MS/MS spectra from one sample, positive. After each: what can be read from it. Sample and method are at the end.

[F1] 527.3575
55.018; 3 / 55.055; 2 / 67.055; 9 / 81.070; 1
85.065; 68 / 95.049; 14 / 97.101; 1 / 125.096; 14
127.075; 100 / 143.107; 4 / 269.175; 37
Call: Ion C29H51O8+; neutral C29H50O8, RDBE 5; structure open. It comes off at 380 s.
Peak formulas, by exact mass: 67.055: C5H7+; 85.065: C5H9O+; 95.049: C6H7O+; 125.096: C8H13O+; 127.075: C7H11O2+; 269.175: C15H25O4+

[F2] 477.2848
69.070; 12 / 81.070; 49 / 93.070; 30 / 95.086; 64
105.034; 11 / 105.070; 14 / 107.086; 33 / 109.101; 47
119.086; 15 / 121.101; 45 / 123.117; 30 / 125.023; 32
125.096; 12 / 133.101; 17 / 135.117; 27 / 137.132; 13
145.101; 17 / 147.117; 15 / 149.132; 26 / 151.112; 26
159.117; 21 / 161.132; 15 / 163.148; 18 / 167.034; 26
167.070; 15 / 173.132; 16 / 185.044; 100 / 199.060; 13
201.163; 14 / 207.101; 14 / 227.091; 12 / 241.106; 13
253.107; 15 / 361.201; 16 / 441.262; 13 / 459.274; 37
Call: The ion is C27H41O7+. Estimated probability 0.95. It comes off at 376 s.
Peak formulas, by exact mass: 69.070: C5H9+; 81.070: C6H9+; 93.070: C7H9+; 95.086: C7H11+; 105.034: C7H5O+; 105.070: C8H9+; 107.086: C8H11+; 109.101: C8H13+; 119.086: C9H11+; 123.117: C9H15+; 125.023: C6H5O3+; 125.096: C8H13O+; 133.101: C10H13+; 135.117: C10H15+; 137.132: C10H17+; 145.101: C11H13+; 147.117: C11H15+; 149.132: C11H17+; 151.112: C10H15O+; 159.117: C12H15+; 161.132: C12H17+; 163.148: C12H19+; 167.034: C8H7O4+; 167.070: C9H11O3+; 173.132: C13H17+; 185.044: C8H9O5+; 199.060: C9H11O5+; 201.163: C15H21+; 207.101: C12H15O3+; 227.091: C11H15O5+; 241.106: C12H17O5+; 253.107: C13H17O5+; 361.201: C21H29O5+ loss of C6H12O2; 459.274: C27H39O6+ loss of H2O

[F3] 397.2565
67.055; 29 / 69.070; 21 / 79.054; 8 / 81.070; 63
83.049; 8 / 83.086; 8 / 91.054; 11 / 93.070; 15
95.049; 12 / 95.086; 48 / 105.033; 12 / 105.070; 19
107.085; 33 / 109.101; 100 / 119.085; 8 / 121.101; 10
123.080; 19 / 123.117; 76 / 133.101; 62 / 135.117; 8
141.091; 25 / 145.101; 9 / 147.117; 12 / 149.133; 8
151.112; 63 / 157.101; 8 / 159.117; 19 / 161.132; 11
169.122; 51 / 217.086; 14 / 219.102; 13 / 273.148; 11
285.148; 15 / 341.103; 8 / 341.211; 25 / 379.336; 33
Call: The ion is C22H37O6+. Estimated probability 0.98. It comes off at 377 s.
Peak formulas, by exact mass: 67.055: C5H7+; 69.070: C5H9+; 79.054: C6H7+; 81.070: C6H9+; 83.049: C5H7O+; 83.086: C6H11+; 91.054: C7H7+; 93.070: C7H9+; 95.049: C6H7O+; 95.086: C7H11+; 105.033: C7H5O+; 105.070: C8H9+; 107.085: C8H11+; 109.101: C8H13+; 119.085: C9H11+; 123.080: C8H11O+; 123.117: C9H15+; 133.101: C10H13+; 135.117: C10H15+; 141.091: C8H13O2+; 145.101: C11H13+; 147.117: C11H15+; 149.133: C11H17+; 151.112: C10H15O+; 157.101: C12H13+; 159.117: C12H15+; 161.132: C12H17+; 169.122: C10H17O2+; 217.086: C13H13O3+ loss of C9H24O3

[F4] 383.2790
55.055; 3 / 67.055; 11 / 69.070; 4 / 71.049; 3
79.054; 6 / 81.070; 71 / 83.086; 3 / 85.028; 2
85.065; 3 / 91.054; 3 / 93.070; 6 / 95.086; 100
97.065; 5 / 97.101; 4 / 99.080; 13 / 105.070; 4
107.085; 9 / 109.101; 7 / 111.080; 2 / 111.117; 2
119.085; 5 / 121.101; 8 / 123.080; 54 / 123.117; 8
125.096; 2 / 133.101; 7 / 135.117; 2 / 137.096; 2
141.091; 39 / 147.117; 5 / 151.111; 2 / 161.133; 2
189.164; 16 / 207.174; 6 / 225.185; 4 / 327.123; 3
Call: The ion is C22H39O5+. Estimated probability 1.00. It comes off at 382 s.
Peak formulas, by exact mass: 67.055: C5H7+; 79.054: C6H7+; 81.070: C6H9+; 93.070: C7H9+; 95.086: C7H11+; 97.065: C6H9O+; 99.080: C6H11O+; 105.070: C8H9+; 107.085: C8H11+; 109.101: C8H13+; 119.085: C9H11+; 123.080: C8H11O+; 123.117: C9H15+; 133.101: C10H13+; 141.091: C8H13O2+; 147.117: C11H15+; 189.164: C14H21+ loss of C8H18O5; 207.174: C14H23O+ loss of C8H16O4; 225.185: C14H25O2+ loss of C8H14O3

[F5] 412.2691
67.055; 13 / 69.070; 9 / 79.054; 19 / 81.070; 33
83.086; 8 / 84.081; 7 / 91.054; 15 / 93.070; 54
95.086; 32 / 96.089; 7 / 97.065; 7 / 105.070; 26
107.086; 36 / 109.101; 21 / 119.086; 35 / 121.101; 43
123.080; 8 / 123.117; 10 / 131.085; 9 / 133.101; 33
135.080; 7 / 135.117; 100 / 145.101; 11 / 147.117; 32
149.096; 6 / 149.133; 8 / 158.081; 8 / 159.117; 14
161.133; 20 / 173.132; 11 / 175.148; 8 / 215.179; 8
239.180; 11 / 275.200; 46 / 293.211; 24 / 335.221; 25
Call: The ion is C22H38NO6+. Estimated probability 0.99. It comes off at 381 s.
Peak formulas, by exact mass: 67.055: C5H7+; 69.070: C5H9+; 79.054: C6H7+; 81.070: C6H9+; 83.086: C6H11+; 91.054: C7H7+; 93.070: C7H9+; 95.086: C7H11+; 97.065: C6H9O+; 105.070: C8H9+; 107.086: C8H11+; 109.101: C8H13+; 119.086: C9H11+; 123.080: C8H11O+; 123.117: C9H15+; 131.085: C10H11+; 133.101: C10H13+; 135.080: C9H11O+; 135.117: C10H15+; 145.101: C11H13+; 147.117: C11H15+; 149.096: C10H13O+; 149.133: C11H17+; 158.081: C7H12NO3+; 159.117: C12H15+; 161.133: C12H17+; 173.132: C13H17+; 175.148: C13H19+; 215.179: C16H23+ loss of C6H15NO6; 275.200: C18H27O2+ loss of C4H11NO4; 293.211: C18H29O3+ loss of C4H9NO3; 335.221: C20H31O4+ loss of C2H7NO2

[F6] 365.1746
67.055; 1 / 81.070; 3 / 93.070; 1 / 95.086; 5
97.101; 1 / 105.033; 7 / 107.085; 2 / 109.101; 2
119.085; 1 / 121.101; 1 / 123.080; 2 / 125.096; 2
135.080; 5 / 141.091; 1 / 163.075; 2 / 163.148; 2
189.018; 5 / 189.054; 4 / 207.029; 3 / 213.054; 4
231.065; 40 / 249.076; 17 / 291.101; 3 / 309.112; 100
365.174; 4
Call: Ion C23H25O4+, likely [M+H]+ of C23H24O4; structure open. Likely class: Benzene and substituted derivatives. Estimated probability 0.93. It comes off at 380 s.
Peak formulas, by exact mass: 95.086: C7H11+; 105.033: C7H5O+; 135.080: C9H11O+; 213.054: C13H9O3+ loss of C10H16O; 231.065: C13H11O4+ loss of C10H14; 309.112: C19H17O4+ loss of C4H8; 365.174: C23H25O4+ precursor
Chance of each structure for C23H24O4 [M+H]+: CC(C)=CCc1c(O)c(C(=O)c2ccccc2)c(O)c2c1OC(C)(C)C=C2 0.05; CC(C)=CCc1c(O)c2c(c(C(=O)c3ccccc3)c1O)OC(C)(C)C=C2 0.05; something else 0.90

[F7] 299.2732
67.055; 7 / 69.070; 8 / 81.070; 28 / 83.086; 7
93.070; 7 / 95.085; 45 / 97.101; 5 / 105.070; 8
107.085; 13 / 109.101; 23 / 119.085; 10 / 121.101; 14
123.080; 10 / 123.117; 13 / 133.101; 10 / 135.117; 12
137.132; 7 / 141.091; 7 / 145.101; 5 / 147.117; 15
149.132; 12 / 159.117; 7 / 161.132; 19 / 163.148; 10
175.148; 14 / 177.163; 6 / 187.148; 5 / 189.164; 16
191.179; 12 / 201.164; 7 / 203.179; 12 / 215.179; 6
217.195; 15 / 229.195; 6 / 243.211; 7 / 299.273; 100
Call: The ion is C22H35+. Estimated probability 0.98. It comes off at 379 s.
Peak formulas, by exact mass: 67.055: C5H7+; 69.070: C5H9+; 81.070: C6H9+; 83.086: C6H11+; 93.070: C7H9+; 95.085: C7H11+; 97.101: C7H13+; 105.070: C8H9+ loss of C14H26; 107.085: C8H11+ loss of C14H24; 109.101: C8H13+ loss of C14H22; 119.085: C9H11+ loss of C13H24; 123.117: C9H15+ loss of C13H20; 133.101: C10H13+ loss of C12H22; 135.117: C10H15+ loss of C12H20; 137.132: C10H17+ loss of C12H18; 145.101: C11H13+ loss of C11H22; 147.117: C11H15+ loss of C11H20; 149.132: C11H17+ loss of C11H18; 159.117: C12H15+ loss of C10H20; 161.132: C12H17+ loss of C10H18; 163.148: C12H19+ loss of C10H16; 175.148: C13H19+ loss of C9H16; 177.163: C13H21+ loss of C9H14; 187.148: C14H19+ loss of C8H16; 189.164: C14H21+ loss of C8H14; 191.179: C14H23+ loss of C8H12; 201.164: C15H21+ loss of C7H14; 203.179: C15H23+ loss of C7H12; 215.179: C16H23+ loss of C6H12; 217.195: C16H25+ loss of C6H10; 229.195: C17H25+ loss of C5H10; 243.211: C18H27+ loss of C4H8; 299.273: C22H35+ precursor

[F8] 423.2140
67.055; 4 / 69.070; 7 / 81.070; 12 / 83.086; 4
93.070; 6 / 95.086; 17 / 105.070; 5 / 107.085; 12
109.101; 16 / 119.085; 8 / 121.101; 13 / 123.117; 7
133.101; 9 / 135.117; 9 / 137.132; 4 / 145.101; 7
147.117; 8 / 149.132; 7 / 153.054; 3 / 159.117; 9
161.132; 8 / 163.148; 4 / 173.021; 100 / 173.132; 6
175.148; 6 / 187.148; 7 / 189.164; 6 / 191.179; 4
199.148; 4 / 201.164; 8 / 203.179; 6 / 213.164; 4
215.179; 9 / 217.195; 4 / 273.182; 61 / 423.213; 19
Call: Ion C24H32NaO5+, likely [M+Na]+ of C24H32O5; structure open. Estimated probability 0.94. It comes off at 378 s.
Peak formulas, by exact mass: 69.070: C5H9+; 81.070: C6H9+; 93.070: C7H9+; 95.086: C7H11+; 105.070: C8H9+; 107.085: C8H11+; 109.101: C8H13+; 119.085: C9H11+; 123.117: C9H15+; 133.101: C10H13+; 135.117: C10H15+; 145.101: C11H13+; 147.117: C11H15+; 149.132: C11H17+; 159.117: C12H15+; 161.132: C12H17+; 163.148: C12H19+; 173.021: C8H6NaO3+; 173.132: C13H17+; 175.148: C13H19+; 187.148: C14H19+; 189.164: C14H21+; 191.179: C14H23+; 201.164: C15H21+; 203.179: C15H23+; 215.179: C16H23+; 217.195: C16H25+; 273.182: C16H26NaO2+ loss of C8H6O3; 423.213: C24H32NaO5+ precursor

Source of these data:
Source given for the study: environmental samples
Mass spectrometer: Q Exactive
Sample metadata: method: C18 reversed-phase, positive mode, Q Exactive DDA
Data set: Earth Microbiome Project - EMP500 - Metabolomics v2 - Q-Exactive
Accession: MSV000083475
